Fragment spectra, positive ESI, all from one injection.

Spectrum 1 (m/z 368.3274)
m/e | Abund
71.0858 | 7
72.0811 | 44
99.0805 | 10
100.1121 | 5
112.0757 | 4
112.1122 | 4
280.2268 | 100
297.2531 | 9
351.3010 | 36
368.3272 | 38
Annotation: Likely formula C21H41N3O2 ([M+H]+, ion C21H42N3O2+). It comes off at 8.3 min.
Peak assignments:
71.0858 = C5H11+
72.0811 = C4H10N+
99.0805 = C6H11O+
100.1121 = C6H14N+
112.0757 = C6H10NO+
112.1122 = C7H14N+
280.2268 = C17H30NO2+ (loss of C4H12N2)
297.2531 = C17H33N2O2+ (loss of C4H9N)
351.3010 = C21H39N2O2+ (loss of NH3)
368.3272 = C21H42N3O2+ precursor

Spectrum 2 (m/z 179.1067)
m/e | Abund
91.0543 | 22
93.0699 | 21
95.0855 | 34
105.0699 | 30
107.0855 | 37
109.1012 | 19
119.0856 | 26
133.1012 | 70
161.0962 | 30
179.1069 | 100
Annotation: Composition C11H15O2+; not identified further. May be an in-source fragment. It comes off at 8.3 min.
Peak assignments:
91.0543 = C7H7+ (loss of C4H8O2)
93.0699 = C7H9+ (loss of C4H6O2)
95.0855 = C7H11+ (loss of C4H4O2)
105.0699 = C8H9+ (loss of C3H6O2)
107.0855 = C8H11+ (loss of C3H4O2)
109.1012 = C8H13+ (loss of C3H2O2)
119.0856 = C9H11+ (loss of C2H4O2)
133.1012 = C10H13+ (loss of CH2O2)
161.0962 = C11H13O+ (loss of H2O)
179.1069 = C11H15O2+ precursor

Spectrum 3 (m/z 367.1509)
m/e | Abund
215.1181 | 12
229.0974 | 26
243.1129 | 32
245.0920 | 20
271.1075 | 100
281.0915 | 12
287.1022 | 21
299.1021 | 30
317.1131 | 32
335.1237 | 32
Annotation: Likely formula C17H22N2O7 ([M+H]+, ion C17H23N2O7+). It comes off at 8.1 min.
Peak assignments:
215.1181 = C13H15N2O+
229.0974 = C13H13N2O2+
243.1129 = C14H15N2O2+
245.0920 = C13H13N2O3+
271.1075 = C15H15N2O3+ (loss of C2H8O4)
281.0915 = C16H13N2O3+ (loss of CH10O4)
287.1022 = C15H15N2O4+ (loss of C2H8O3)
299.1021 = C16H15N2O4+ (loss of CH8O3)
317.1131 = C16H17N2O5+ (loss of CH6O2)
335.1237 = C16H19N2O6+ (loss of CH4O)

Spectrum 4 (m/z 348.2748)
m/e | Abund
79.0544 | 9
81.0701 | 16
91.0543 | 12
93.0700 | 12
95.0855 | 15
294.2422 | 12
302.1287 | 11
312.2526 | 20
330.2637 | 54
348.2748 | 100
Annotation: Likely formula C18H37NO5 ([M+H]+, ion C18H38NO5+). It comes off at 8.2 min.
Peak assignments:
79.0544 = C6H7+
81.0701 = C6H9+
91.0543 = C7H7+
93.0700 = C7H9+
95.0855 = C7H11+
294.2422 = C18H32NO2+ (loss of 3 H2O)
312.2526 = C18H34NO3+ (loss of 2 H2O)
330.2637 = C18H36NO4+ (loss of H2O)
348.2748 = C18H38NO5+ precursor

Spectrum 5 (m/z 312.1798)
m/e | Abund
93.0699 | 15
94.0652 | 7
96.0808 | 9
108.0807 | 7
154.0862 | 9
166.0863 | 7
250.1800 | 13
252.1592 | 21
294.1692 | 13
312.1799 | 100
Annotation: Composition C16H26NO5+; not identified further. It comes off at 8.1 min.
Peak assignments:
93.0699 = C7H9+
94.0652 = C6H8N+
96.0808 = C6H10N+
108.0807 = C7H10N+
154.0862 = C8H12NO2+
166.0863 = C9H12NO2+
250.1800 = C15H24NO2+ (loss of CH2O3)
252.1592 = C14H22NO3+ (loss of C2H4O2)
294.1692 = C16H24NO4+ (loss of H2O)
312.1799 = C16H26NO5+ precursor

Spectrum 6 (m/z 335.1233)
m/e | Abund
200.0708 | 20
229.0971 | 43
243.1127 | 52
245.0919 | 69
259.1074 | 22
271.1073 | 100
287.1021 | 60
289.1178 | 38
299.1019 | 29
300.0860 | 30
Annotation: Likely formula C16H18N2O6 ([M+H]+, ion C16H19N2O6+). It comes off at 8.0 min.
Peak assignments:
200.0708 = C12H10NO2+
229.0971 = C13H13N2O2+
243.1127 = C14H15N2O2+ (loss of C2H4O4)
245.0919 = C13H13N2O3+ (loss of C3H6O3)
259.1074 = C14H15N2O3+ (loss of C2H4O3)
271.1073 = C15H15N2O3+ (loss of CH2O2 + H2O)
287.1021 = C15H15N2O4+ (loss of CH4O2)
289.1178 = C15H17N2O4+ (loss of CH2O2)
299.1019 = C16H15N2O4+ (loss of 2 H2O)
300.0860 = C16H14NO5+ (loss of H2O + NH3)

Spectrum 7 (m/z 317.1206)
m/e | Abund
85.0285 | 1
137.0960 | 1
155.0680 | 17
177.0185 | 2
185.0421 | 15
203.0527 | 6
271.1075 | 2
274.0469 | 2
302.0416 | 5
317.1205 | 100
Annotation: Likely formula C12H22O8 ([M+Na]+, ion C12H22NaO8+). It comes off at 8.2 min.
Peak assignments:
85.0285 = C4H5O2+
137.0960 = C9H13O+
155.0680 = C6H12NaO3+
185.0421 = C6H10NaO5+
203.0527 = C6H12NaO6+
317.1205 = C12H22NaO8+ precursor

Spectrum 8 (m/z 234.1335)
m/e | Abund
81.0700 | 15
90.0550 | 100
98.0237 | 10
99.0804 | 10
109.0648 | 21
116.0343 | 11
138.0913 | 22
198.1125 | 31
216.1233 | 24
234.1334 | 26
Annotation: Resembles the [M+H]+ spectrum of pantothenic acid (CC(C)(CO)C(O)C(=O)NCCC(=O)O, m/z 220.1179); the precursor differs by +CH2. So [M+H]+ of C10H19NO5. Likely change: one more CH2 (methylated form or homolog). The scaffold is a hypothesis. It comes off at 8.0 min.
Peak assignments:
81.0700 = C6H9+
90.0550 = C3H8NO2+
98.0237 = C4H4NO2+
99.0804 = C6H11O+
109.0648 = C7H9O+
116.0343 = C4H6NO3+
138.0913 = C8H12NO+ (loss of C2H8O4)
198.1125 = C10H16NO3+ (loss of 2 H2O)
216.1233 = C10H18NO4+ (loss of H2O)
234.1334 = C10H20NO5+ precursor

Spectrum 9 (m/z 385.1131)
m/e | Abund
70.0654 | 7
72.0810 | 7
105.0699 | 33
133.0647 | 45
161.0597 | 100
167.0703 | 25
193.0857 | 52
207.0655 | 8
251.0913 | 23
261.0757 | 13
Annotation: Likely formula C17H20O10 ([M+H]+, ion C17H21O10+). It comes off at 8.0 min.
Peak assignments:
105.0699 = C8H9+
133.0647 = C9H9O+
161.0597 = C10H9O2+
167.0703 = C9H11O3+
193.0857 = C11H13O3+
207.0655 = C11H11O4+
251.0913 = C13H15O5+
261.0757 = C14H13O5+

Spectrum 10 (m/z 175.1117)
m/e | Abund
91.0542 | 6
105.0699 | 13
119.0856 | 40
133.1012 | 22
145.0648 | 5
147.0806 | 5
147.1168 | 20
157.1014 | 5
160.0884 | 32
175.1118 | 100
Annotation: Composition C12H15O+; not identified further. It comes off at 8.0 min.
Peak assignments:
91.0542 = C7H7+ (loss of C5H8O)
105.0699 = C8H9+ (loss of C4H6O)
119.0856 = C9H11+ (loss of C3H4O)
133.1012 = C10H13+ (loss of C2H2O)
145.0648 = C10H9O+ (loss of C2H6)
147.0806 = C10H11O+ (loss of C2H4)
147.1168 = C11H15+ (loss of CO)
157.1014 = C12H13+ (loss of H2O)
160.0884 = C11H12O+•
175.1118 = C12H15O+ precursor

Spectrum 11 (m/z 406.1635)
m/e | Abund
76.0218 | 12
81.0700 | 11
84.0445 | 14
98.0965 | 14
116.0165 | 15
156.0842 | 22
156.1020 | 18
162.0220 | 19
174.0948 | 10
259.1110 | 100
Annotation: Likely formula C16H27N3O7S ([M+H]+, ion C16H28N3O7S+). Likely class: Carboxylic acids and derivatives. It comes off at 8.3 min.
Peak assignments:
76.0218 = C2H6NS+
81.0700 = C6H9+
84.0445 = C4H6NO+
98.0965 = C6H12N+
116.0165 = C4H6NOS+
156.0842 = C8H14NS+
156.1020 = C8H14NO2+
162.0220 = C5H8NO3S+
174.0948 = C8H16NOS+
259.1110 = C11H19N2O3S+
Candidates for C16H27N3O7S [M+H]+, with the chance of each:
0.37 CCCC(CC=O)SCC(NC(=O)CCC(N)C(=O)O)C(=O)NCC(=O)O
0.63 not listed

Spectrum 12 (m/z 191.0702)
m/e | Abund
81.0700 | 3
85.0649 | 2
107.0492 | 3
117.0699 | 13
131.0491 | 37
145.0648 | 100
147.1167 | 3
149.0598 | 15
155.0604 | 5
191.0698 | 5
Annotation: Composition C11H11O3+; not identified further. It comes off at 8.1 min.
Peak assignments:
117.0699 = C9H9+ (loss of C2H2O3)
131.0491 = C9H7O+ (loss of C2H4O2)
145.0648 = C10H9O+ (loss of CH2O2)
149.0598 = C9H9O2+ (loss of C2H2O)
191.0698 = C11H11O3+ precursor

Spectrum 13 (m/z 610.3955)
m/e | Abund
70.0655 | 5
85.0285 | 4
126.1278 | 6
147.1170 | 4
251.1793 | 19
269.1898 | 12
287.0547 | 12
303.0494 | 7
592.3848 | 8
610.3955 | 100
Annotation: Composition C33H56NO9+; not identified further. Likely class: Steroids and steroid derivatives. It comes off at 8.2 min.
Peak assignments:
70.0655 = C4H8N+
85.0285 = C4H5O2+
126.1278 = C8H16N+
147.1170 = C11H15+
251.1793 = C19H23+
269.1898 = C19H25O+
287.0547 = C15H11O6+
303.0494 = C15H11O7+
592.3848 = C33H54NO8+ (loss of H2O)
610.3955 = C33H56NO9+ precursor

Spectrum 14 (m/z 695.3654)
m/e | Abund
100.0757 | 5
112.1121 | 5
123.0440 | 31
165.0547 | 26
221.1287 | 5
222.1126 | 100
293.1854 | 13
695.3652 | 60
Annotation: Composition C37H51N4O9+; not identified further. It comes off at 8.1 min.
Peak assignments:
100.0757 = C5H10NO+
112.1121 = C7H14N+
123.0440 = C7H7O2+
165.0547 = C9H9O3+
221.1287 = C12H17N2O2+
222.1126 = C12H16NO3+
293.1854 = C16H25N2O3+
695.3652 = C37H51N4O9+ precursor

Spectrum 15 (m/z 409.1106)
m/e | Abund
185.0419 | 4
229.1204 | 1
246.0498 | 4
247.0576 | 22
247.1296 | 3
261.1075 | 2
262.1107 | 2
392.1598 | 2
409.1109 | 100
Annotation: Likely formula C17H22O10 ([M+Na]+, ion C17H22NaO10+). Likely class: Organooxygen compounds. It comes off at 8.3 min.
Peak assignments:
185.0419 = C6H10NaO5+
229.1204 = C13H18NaO2+
246.0498 = C11H11NaO5+•
247.0576 = C11H12NaO5+
247.1296 = C13H20NaO3+
409.1109 = C17H22NaO10+ precursor
Candidates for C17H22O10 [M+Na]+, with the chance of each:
0.48 Sinapic acid O-glucoside, COc1cc(C=CC(=O)O)cc(OC)c1OC1OC(CO)C(O)C(O)C1O
0.03 Sinapoylhexoside, COc1cc(C=CC(=O)OC2OC(CO)C(O)C(O)C2O)cc(OC)c1O
0.49 not listed

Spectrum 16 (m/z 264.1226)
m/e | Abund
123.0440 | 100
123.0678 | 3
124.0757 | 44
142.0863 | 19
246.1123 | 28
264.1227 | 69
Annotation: Likely formula C14H17NO4 ([M+H]+, ion C14H18NO4+). It comes off at 8.1 min.
Peak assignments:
123.0440 = C7H7O2+
124.0757 = C7H10NO+
142.0863 = C7H12NO2+
246.1123 = C14H16NO3+ (loss of H2O)
264.1227 = C14H18NO4+ precursor

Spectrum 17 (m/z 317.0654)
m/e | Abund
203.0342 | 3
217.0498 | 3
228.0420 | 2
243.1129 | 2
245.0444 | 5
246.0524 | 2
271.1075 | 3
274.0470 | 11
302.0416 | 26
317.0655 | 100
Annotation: Composition C16H13O7+; not identified further. It comes off at 8.3 min.
Peak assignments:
203.0342 = C11H7O4+
217.0498 = C12H9O4+
245.0444 = C13H9O5+ (loss of C3H4O2)
274.0470 = C14H10O6+•
302.0416 = C15H10O7+•
317.0655 = C16H13O7+ precursor

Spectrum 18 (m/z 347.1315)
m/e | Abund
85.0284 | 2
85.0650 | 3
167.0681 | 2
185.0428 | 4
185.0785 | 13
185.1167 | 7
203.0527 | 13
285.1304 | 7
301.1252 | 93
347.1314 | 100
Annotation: Likely formula C13H24O9 ([M+Na]+, ion C13H24NaO9+). It comes off at 8.2 min.
Peak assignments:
185.0428 = C6H10NaO5+
185.0785 = C7H14NaO4+
185.1167 = C10H17O3+
203.0527 = C6H12NaO6+
285.1304 = C12H22NaO6+ (loss of CH2O3)
301.1252 = C12H22NaO7+ (loss of CH2O2)
347.1314 = C13H24NaO9+ precursor
Candidates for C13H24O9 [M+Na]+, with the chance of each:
0.11 O=C(O)C(O)CCCCCOC1OC(CO)C(O)C(O)C1O (in silico)
0.89 not listed

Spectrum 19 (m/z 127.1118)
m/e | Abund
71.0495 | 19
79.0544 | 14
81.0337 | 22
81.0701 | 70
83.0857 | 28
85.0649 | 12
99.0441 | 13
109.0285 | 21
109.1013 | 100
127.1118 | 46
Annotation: Composition C8H15O+; not identified further. It comes off at 8.1 min.
Peak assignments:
71.0495 = C4H7O+ (loss of C4H8)
79.0544 = C6H7+ (loss of C2H8O)
81.0701 = C6H9+ (loss of C2H6O)
83.0857 = C6H11+ (loss of C2H4O)
85.0649 = C5H9O+ (loss of C3H6)
109.1013 = C8H13+ (loss of H2O)
127.1118 = C8H15O+ precursor

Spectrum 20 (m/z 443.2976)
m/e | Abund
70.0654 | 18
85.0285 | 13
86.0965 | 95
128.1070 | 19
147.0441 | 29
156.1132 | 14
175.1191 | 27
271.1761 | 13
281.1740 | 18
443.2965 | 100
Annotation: Likely formula C20H38N6O5 ([M+H]+, ion C20H39N6O5+). It comes off at 8.1 min.
Peak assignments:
70.0654 = C4H8N+
85.0285 = C4H5O2+
86.0965 = C5H12N+
128.1070 = C7H14NO+
147.0441 = C9H7O2+
156.1132 = C7H14N3O+
175.1191 = C6H15N4O2+
271.1761 = C12H23N4O3+
281.1740 = C16H25O4+
443.2965 = C20H39N6O5+ precursor
Candidates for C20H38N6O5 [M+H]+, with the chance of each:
0.10 Leupeptin acid, CC(=O)NC(CC(C)C)C(=O)NC(CC(C)C)C(=O)NC(CCCN=C(N)N)C(=O)O
0.90 not listed

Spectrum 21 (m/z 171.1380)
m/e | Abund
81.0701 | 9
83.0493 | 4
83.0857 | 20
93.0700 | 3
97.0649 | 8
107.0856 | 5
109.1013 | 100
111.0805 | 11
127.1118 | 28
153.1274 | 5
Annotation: Composition C10H19O2+; not identified further. It comes off at 8.1 min.
Peak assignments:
81.0701 = C6H9+ (loss of C4H10O2)
83.0493 = C5H7O+ (loss of C5H12O)
83.0857 = C6H11+ (loss of C4H8O2)
97.0649 = C6H9O+ (loss of C4H10O)
107.0856 = C8H11+ (loss of C2H8O2)
109.1013 = C8H13+ (loss of C2H6O2)
111.0805 = C7H11O+ (loss of C3H8O)
127.1118 = C8H15O+ (loss of C2H4O)
153.1274 = C10H17O+ (loss of H2O)

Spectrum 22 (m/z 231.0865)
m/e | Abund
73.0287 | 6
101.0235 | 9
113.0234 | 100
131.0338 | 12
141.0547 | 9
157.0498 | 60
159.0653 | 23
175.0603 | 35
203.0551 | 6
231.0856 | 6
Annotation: Tentative composition C10H15O6+. It comes off at 8.2 min.
Peak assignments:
73.0287 = C3H5O2+
101.0235 = C4H5O3+
113.0234 = C5H5O3+
131.0338 = C5H7O4+
141.0547 = C7H9O3+ (loss of C3H6O3)
157.0498 = C7H9O4+ (loss of C3H6O2)
159.0653 = C7H11O4+ (loss of C3H4O2)
175.0603 = C7H11O5+ (loss of C3H4O)
203.0551 = C8H11O6+ (loss of C2H4)
231.0856 = C10H15O6+ precursor
Candidates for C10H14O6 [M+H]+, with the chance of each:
0.11 diethyl 5-oxooxolane-2,2-dicarboxylate, CCOC(=O)C1(C(=O)OCC)CCC(=O)O1
0.89 not listed

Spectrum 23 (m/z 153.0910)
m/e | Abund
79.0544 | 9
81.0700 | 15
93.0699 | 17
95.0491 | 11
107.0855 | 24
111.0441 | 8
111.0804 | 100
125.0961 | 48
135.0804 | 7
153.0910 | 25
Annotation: Composition C9H13O2+; not identified further. It comes off at 8.0 min.
Peak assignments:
79.0544 = C6H7+ (loss of C3H6O2)
81.0700 = C6H9+ (loss of C3H4O2)
93.0699 = C7H9+ (loss of C2H4O2)
95.0491 = C6H7O+ (loss of C3H6O)
107.0855 = C8H11+ (loss of CH2O2)
111.0441 = C6H7O2+ (loss of C3H6)
111.0804 = C7H11O+ (loss of C2H2O)
125.0961 = C8H13O+ (loss of CO)
135.0804 = C9H11O+ (loss of H2O)
153.0910 = C9H13O2+ precursor

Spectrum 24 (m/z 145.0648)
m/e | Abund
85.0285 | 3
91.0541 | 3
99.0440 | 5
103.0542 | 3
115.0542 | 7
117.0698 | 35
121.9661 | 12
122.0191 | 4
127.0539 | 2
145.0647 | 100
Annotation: Composition C10H9O+; not identified further. It comes off at 8.1 min.
Peak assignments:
91.0541 = C7H7+ (loss of C3H2O)
103.0542 = C8H7+ (loss of C2H2O)
115.0542 = C9H7+ (loss of CH2O)
117.0698 = C9H9+ (loss of CO)
127.0539 = C10H7+ (loss of H2O)
145.0647 = C10H9O+ precursor

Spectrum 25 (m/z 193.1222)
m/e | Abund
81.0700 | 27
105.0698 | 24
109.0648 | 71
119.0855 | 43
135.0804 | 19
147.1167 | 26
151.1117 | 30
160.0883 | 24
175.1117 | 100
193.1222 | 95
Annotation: Composition C12H17O2+; not identified further. It comes off at 8.0 min.
Peak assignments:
81.0700 = C6H9+
105.0698 = C8H9+ (loss of C4H8O2)
109.0648 = C7H9O+ (loss of C5H8O)
119.0855 = C9H11+ (loss of C3H6O2)
135.0804 = C9H11O+ (loss of C3H6O)
147.1167 = C11H15+ (loss of CH2O2)
151.1117 = C10H15O+ (loss of C2H2O)
160.0883 = C11H12O+•
175.1117 = C12H15O+ (loss of H2O)
193.1222 = C12H17O2+ precursor
Candidates, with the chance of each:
0.07 Jasmonic acid, CCC=CCC1C(=O)CCC1CC(=O)O as [M+H-H2O]+
0.04 CC(O)C=CC1(O)C=CC(=O)CC1(C)C as [M+H-H2O]+
0.03 4a,5-dimethyl-4,5,6,7-tetrahydronaphthalene-1,3-dione, CC1CCC=C2C(=O)CC(=O)CC21C as [M+H]+
0.86 not listed

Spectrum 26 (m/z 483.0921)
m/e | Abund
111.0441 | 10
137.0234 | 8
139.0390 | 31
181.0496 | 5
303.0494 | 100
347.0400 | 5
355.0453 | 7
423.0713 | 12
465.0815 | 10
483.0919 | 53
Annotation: Composition C24H19O11+; not identified further. It comes off at 8.3 min.
Peak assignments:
111.0441 = C6H7O2+
137.0234 = C7H5O3+
139.0390 = C7H7O3+
181.0496 = C9H9O4+
303.0494 = C15H11O7+
347.0400 = C16H11O9+
355.0453 = C18H11O8+
423.0713 = C22H15O9+ (loss of C2H4O2)
465.0815 = C24H17O10+ (loss of H2O)
483.0919 = C24H19O11+ precursor

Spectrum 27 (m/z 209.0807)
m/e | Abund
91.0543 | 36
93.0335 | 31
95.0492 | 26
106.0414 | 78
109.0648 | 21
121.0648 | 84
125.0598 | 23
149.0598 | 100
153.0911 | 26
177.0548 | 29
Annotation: Composition C11H13O4+; not identified further. It comes off at 8.3 min.
Peak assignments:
91.0543 = C7H7+
93.0335 = C6H5O+
95.0492 = C6H7O+
106.0414 = C7H6O+•
109.0648 = C7H9O+
121.0648 = C8H9O+ (loss of C3H4O3)
125.0598 = C7H9O2+ (loss of C4H4O2)
149.0598 = C9H9O2+ (loss of C2H4O2)
153.0911 = C9H13O2+ (loss of C2O2)
177.0548 = C10H9O3+ (loss of CH4O)

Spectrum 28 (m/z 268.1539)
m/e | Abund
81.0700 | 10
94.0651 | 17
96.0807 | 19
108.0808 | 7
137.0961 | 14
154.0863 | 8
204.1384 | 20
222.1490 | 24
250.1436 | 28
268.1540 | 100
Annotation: Likely formula C14H21NO4 ([M+H]+, ion C14H22NO4+). It comes off at 8.1 min.
Peak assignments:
81.0700 = C6H9+
94.0651 = C6H8N+
96.0807 = C6H10N+
108.0808 = C7H10N+
137.0961 = C9H13O+
154.0863 = C8H12NO2+
204.1384 = C13H18NO+ (loss of CH2O2 + H2O)
222.1490 = C13H20NO2+ (loss of CH2O2)
250.1436 = C14H20NO3+ (loss of H2O)
268.1540 = C14H22NO4+ precursor

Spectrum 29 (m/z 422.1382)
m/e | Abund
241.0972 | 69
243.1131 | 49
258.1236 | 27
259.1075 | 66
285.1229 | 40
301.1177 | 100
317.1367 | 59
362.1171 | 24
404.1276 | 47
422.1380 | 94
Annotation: Composition C19H24N3O6S+; not identified further. It comes off at 8.0 min.
Peak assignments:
241.0972 = C14H13N2O2+
243.1131 = C14H15N2O2+
258.1236 = C14H16N3O2+
259.1075 = C14H15N2O3+
285.1229 = C16H17N2O3+
301.1177 = C16H17N2O4+
317.1367 = C16H19N3O4+•
362.1171 = C17H20N3O4S+ (loss of C2H4O2)
404.1276 = C19H22N3O5S+ (loss of H2O)
422.1380 = C19H24N3O6S+ precursor

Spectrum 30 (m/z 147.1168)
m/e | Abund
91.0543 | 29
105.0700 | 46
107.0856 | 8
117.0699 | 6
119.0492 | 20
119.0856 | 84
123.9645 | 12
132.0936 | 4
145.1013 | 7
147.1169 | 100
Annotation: Composition C11H15+; not identified further. It comes off at 8.3 min.
Peak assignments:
91.0543 = C7H7+ (loss of C4H8)
105.0700 = C8H9+ (loss of C3H6)
107.0856 = C8H11+ (loss of C3H4)
117.0699 = C9H9+ (loss of C2H6)
119.0856 = C9H11+ (loss of C2H4)
147.1169 = C11H15+ precursor

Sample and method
Sample origin: Solanum lycopersicum
MS platform: Q Exactive
Material: Seedling
Extract: methanol-water (1:1)
Time: 3 days post planting
Method: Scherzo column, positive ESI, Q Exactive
Project: Tomato Endophyte Positive Mode
